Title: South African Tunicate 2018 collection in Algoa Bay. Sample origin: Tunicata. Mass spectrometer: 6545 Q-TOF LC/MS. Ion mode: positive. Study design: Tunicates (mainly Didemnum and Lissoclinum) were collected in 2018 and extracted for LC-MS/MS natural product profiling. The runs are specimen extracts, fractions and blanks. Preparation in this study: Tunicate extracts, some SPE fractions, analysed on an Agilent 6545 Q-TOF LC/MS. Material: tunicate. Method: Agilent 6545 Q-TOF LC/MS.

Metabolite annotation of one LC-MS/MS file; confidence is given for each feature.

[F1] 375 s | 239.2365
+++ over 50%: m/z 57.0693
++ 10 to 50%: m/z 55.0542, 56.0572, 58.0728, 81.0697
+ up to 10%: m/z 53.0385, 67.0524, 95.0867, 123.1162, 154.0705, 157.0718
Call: Ion formula C16H31O+; adduct and structure open. Confidence 1.00.

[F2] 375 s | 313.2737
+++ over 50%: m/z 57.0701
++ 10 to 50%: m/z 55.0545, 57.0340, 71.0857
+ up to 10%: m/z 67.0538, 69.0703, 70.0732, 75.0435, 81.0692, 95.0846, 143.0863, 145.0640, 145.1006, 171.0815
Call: Ion formula C19H37O3+; adduct and structure open. Confidence 1.00.

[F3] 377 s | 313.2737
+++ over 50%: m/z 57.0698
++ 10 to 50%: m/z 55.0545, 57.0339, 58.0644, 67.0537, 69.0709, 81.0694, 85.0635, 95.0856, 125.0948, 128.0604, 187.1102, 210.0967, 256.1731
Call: Ion formula C19H37O3+; adduct and structure open. Confidence 0.99.

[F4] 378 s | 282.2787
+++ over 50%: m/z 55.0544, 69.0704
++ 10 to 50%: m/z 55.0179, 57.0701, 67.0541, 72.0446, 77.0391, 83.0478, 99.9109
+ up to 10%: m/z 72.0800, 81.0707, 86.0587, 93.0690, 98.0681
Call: Ion formula C18H36NO+; adduct and structure open. Class: Fatty Acyls. Possibly formed in the source. Confidence 1.00.

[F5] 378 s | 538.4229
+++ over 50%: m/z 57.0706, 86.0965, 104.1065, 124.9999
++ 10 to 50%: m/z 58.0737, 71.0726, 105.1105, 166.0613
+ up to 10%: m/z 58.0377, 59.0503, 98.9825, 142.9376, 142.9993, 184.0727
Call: Ion formula C28H61NO6P+; adduct and structure open. Confidence 1.00.

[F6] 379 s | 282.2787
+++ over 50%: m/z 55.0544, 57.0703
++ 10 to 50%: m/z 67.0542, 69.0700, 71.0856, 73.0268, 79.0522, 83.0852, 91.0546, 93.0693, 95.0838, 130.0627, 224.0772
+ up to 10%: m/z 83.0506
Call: Ion formula C18H36NO+; adduct and structure open. Possibly formed in the source. Confidence 1.00.

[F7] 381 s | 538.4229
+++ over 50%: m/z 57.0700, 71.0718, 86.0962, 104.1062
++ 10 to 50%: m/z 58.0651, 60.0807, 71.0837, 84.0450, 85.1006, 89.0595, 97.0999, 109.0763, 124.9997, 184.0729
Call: Likely formula C28H60NO6P ([M+H]+, ion C28H61NO6P+). Class: Glycerophospholipids. Confidence 0.90.

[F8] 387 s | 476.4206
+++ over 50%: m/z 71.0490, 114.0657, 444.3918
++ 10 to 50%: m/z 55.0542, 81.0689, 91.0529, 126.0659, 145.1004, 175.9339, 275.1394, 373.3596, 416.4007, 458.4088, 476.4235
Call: Ion formula probably C29H54N3O2+. Confidence 0.83.

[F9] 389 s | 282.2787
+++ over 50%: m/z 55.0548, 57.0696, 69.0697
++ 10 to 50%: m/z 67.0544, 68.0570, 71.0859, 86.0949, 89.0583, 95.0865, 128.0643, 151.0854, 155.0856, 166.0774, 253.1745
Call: Ion formula C18H36NO+; adduct and structure open. Confidence 0.99.

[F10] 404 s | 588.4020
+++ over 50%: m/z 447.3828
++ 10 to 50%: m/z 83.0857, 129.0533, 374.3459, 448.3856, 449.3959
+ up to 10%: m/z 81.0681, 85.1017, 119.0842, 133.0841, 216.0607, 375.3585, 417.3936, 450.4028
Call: Ion formula C31H59NO7P+; adduct and structure open. Confidence 0.94.

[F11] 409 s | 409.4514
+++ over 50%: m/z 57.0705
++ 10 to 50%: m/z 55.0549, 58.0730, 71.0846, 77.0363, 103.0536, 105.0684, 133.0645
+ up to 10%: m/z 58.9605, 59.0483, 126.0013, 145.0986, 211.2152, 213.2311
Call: Ion formula C27H57N2+; adduct and structure open. Another ion of the same compound would help confirm this. Confidence 0.94.

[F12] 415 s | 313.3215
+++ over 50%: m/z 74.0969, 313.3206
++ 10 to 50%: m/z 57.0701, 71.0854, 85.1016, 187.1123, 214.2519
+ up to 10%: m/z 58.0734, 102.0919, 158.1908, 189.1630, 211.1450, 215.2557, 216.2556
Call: Likely formula C19H40N2O ([M+H]+, ion C19H41N2O+). Confidence 0.96.
Candidates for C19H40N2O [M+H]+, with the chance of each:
- 1-butyl-3-tetradecylurea, CCCCCCCCCCCCCCNC(=O)NCCCC: 0.15
- not listed: 0.85

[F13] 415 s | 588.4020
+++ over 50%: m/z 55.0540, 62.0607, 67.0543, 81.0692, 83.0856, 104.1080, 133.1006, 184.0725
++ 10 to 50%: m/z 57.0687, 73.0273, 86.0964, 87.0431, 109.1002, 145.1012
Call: [M+H]+ of LPC 23:3, C31H58NO7P (rule-based lipid annotation). The chain is known only by its carbons and double bonds.

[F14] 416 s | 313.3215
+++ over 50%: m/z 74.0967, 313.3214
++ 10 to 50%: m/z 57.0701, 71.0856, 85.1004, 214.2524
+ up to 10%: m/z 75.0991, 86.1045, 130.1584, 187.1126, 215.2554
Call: Likely formula C19H40N2O ([M+H]+, ion C19H41N2O+). Confidence 0.98.
Candidates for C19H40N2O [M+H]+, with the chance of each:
- 1-butyl-3-tetradecylurea, CCCCCCCCCCCCCCNC(=O)NCCCC: 0.15
- not listed: 0.85

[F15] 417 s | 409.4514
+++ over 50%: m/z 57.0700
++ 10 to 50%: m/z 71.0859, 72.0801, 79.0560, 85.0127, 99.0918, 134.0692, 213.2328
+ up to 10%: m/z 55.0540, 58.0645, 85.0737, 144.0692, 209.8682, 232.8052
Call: Ion formula C27H57N2+; adduct and structure open. Another ion of the same compound would help confirm this. Confidence 0.95.

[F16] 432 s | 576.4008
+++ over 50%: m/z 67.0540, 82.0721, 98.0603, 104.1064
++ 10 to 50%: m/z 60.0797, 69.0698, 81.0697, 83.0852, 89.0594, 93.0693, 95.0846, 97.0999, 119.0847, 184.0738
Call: Level 3: LPC 22:2 | C30H58NO7P | [M+H]+.

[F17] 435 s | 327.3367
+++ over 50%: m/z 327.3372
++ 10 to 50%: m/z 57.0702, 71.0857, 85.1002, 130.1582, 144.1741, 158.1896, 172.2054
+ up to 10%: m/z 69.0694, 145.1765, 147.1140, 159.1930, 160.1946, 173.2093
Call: Likely formula C20H42N2O ([M+H]+, ion C20H43N2O+). Confidence 0.97.
Candidates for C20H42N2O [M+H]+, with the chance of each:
- 1-decyl-3-nonylurea, CCCCCCCCCCNC(=O)NCCCCCCCCC: 0.09
- 1-octyl-3-undecylurea, CCCCCCCCCCCNC(=O)NCCCCCCCC: 0.05
- not listed: 0.86

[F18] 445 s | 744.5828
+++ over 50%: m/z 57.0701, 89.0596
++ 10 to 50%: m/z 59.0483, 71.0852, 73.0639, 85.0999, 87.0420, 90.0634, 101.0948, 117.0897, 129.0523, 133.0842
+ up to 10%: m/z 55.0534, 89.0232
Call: Likely formula C38H78O12 ([M+NH4]+, ion C38H82NO12+). Class: Organooxygen compounds. Confidence 0.94.
Candidates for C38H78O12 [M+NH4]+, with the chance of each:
- CCCCCCCCCCCCOCCOCCOCCOCCOCCOCCOCCOCCOCCOCCOCCOCCCC: 0.48
- CCCCCCCCCCCCCCCCOCCOCCOCCOCCOCCOCCOCCOCCOCCOCCOCCO: 0.14
- not listed: 0.38

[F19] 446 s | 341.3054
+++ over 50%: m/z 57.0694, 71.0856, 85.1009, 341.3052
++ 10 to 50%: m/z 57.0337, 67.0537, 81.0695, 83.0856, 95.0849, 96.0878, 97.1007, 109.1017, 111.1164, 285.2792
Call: Ion formula C21H41O3+; adduct and structure open. Confidence 1.00.

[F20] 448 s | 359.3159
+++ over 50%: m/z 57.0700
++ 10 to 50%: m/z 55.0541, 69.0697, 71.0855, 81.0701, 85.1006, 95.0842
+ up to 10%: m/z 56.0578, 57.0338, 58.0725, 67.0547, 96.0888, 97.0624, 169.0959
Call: C21H42O4, [M+H]+: MG 18:0 or an isomer (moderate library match).

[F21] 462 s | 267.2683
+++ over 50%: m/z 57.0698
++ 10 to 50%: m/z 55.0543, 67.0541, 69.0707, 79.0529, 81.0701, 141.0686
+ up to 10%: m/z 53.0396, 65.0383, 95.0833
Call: Ion formula C18H35O+; adduct and structure open. Confidence 1.00.

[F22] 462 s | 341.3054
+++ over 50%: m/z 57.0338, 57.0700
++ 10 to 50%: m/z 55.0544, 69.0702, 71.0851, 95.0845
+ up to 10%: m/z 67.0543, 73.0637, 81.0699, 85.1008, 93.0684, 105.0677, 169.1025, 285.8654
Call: Ion formula C21H41O3+; adduct and structure open. Confidence 1.00.

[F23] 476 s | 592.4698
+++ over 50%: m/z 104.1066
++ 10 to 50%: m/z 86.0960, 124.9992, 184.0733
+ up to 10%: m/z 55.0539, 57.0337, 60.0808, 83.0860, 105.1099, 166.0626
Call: [M+H]+ of LPC O-24:1, C32H66NO6P; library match, given at the level the spectrum supports. Class: ether lysophosphatidylcholine.

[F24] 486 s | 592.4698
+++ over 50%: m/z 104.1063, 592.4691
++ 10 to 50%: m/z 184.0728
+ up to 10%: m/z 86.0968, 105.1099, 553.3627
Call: C32H66NO6P, [M+H]+: LPC O-24:1 or an isomer (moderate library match).

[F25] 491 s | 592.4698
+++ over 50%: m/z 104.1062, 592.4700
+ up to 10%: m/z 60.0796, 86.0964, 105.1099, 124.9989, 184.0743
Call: Lipid LPC O-24:1 (C32H66NO6P, [M+H]+); chains and positions are not fixed. Confidence 0.93.

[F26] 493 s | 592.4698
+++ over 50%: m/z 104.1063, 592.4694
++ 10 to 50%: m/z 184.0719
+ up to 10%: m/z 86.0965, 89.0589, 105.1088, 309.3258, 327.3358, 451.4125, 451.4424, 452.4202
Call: Lipid LPC O-24:1 (C32H66NO6P, [M+H]+); chains and positions are not fixed. Confidence 0.90.

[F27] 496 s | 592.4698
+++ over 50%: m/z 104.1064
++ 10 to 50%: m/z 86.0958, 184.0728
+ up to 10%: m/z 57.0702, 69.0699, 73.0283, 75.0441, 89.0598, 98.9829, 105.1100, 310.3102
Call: Lipid LPC O-24:1 (C32H66NO6P, [M+H]+); chains and positions are not fixed. Confidence 0.91.

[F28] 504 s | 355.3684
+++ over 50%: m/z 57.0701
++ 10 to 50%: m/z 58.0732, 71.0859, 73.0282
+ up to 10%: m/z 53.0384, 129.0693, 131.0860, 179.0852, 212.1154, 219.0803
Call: Likely formula C22H46N2O ([M+H]+, ion C22H47N2O+). Confidence 0.90.

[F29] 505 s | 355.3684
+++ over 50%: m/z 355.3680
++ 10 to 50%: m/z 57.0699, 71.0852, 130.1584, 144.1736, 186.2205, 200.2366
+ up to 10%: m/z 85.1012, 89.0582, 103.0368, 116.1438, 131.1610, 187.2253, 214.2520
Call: Likely formula C22H46N2O ([M+H]+, ion C22H47N2O+). Confidence 0.97.

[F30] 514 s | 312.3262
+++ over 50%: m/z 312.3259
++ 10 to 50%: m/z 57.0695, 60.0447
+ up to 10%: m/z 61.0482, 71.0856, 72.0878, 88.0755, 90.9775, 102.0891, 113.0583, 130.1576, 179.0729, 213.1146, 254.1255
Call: Ion formula C20H42NO+; adduct and structure open. Confidence 0.94.
Candidates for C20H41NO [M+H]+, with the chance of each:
- N-octadecylacetamide, CCCCCCCCCCCCCCCCCCNC(C)=O: 0.17
- not listed: 0.83

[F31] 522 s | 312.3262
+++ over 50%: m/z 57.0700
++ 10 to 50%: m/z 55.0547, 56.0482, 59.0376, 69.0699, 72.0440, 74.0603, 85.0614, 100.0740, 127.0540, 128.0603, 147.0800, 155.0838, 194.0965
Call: Likely formula C20H41NO ([M+H]+, ion C20H42NO+). Confidence 0.91.
Candidates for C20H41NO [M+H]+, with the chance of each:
- Icosanamide, CCCCCCCCCCCCCCCCCCCC(N)=O: 0.29
- not listed: 0.71

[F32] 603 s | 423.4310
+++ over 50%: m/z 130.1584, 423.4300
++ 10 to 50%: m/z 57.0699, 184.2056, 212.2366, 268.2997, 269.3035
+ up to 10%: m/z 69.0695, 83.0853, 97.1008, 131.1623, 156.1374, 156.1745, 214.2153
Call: Likely formula C27H54N2O ([M+H]+, ion C27H55N2O+). Confidence 0.95.
Candidates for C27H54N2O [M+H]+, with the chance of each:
- CCCCCCCCC=CCCCCCCCCNC(=O)NCCCCCCCC (in silico): 0.22
- not listed: 0.78

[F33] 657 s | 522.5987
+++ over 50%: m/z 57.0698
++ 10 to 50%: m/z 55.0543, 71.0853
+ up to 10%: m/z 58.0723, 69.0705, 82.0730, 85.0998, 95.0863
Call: Ion formula C36H76N+; adduct and structure open. Confidence 0.99.
